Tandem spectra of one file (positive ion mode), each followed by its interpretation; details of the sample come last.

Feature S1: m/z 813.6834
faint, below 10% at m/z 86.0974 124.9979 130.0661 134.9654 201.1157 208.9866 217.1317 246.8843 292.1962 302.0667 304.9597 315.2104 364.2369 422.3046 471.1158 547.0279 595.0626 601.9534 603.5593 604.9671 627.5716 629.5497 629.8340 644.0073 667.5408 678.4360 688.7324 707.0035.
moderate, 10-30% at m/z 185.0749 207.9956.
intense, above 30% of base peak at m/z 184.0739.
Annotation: [M+H]+ of SM 42:2;O2, C47H93N2O6P (rule-based lipid annotation). Sum composition; the individual chains are not resolved. It comes off at 6.8 min.
Peak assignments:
667.5408: C40H76O5P+
603.5593: C35H76N2O3P+
315.2104: C24H27+
184.0739: C5H15NO4P+
124.9979: C4HN2O3+
86.0974: C5H12N+

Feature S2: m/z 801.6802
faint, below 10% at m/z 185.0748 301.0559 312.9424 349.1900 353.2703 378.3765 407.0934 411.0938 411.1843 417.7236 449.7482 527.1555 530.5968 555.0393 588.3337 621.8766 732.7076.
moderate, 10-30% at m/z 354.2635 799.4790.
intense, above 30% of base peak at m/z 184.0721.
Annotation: Level 3: SM 41:1;O2 | C46H93N2O6P | [M+H]+. Sum composition; the individual chains are not resolved. It comes off at 7.8 min.

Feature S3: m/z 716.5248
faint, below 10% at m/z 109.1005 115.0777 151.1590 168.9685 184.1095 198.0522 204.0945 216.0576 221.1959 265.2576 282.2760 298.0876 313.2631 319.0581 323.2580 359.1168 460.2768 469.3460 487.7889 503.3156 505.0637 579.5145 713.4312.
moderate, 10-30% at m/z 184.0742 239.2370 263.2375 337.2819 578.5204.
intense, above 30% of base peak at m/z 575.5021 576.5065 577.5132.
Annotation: The ion is C39H75NO8P+. (p = 1.00). It comes off at 9.0 min.
Peak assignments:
575.5021: C37H67O4+
503.3156: C26H48O7P+
469.3460: C27H50O4P+
323.2580: C20H35O3+
319.0581: C12H16O8P+
263.2375: C18H31O+
239.2370: C16H31O+
198.0522: C5H13NO5P+
184.1095: C6H19NO3P+
184.0742: C5H15NO4P+
109.1005: C8H13+

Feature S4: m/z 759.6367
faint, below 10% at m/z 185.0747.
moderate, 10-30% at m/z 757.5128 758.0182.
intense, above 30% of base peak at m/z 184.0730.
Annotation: sphingomyelin; SM 38:1;O2; C43H87N2O6P; [M+H]+. It comes off at 9.4 min.
Peak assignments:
184.0730: C5H15NO4P+

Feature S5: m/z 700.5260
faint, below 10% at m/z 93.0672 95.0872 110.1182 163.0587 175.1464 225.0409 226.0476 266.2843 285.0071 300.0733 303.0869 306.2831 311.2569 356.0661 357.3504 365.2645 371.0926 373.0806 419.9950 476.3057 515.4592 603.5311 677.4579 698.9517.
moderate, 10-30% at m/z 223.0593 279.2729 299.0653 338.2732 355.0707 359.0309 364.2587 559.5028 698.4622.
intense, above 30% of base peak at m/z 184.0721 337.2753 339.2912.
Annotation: The ion is C39H75NO7P+. (p = 0.99). It comes off at 9.6 min.
Peak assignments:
357.3504: C26H45+
339.2912: C24H37N+•
337.2753: C21H37O3+
311.2569: C19H35O3+
266.2843: C18H36N+
226.0476: C6H13NO6P+
184.0721: C9H12O4+•

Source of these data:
Species: Homo sapiens
Acquired on: maXis
Material: breast milk
Clinical group: healthy
Extract: methanol-water (4:1)
Method: positive ESI, C18 RP-UPLC, maXis Impact, 5 uL injection
Tags: breast milk, GNPS, SEED CMI
MassIVE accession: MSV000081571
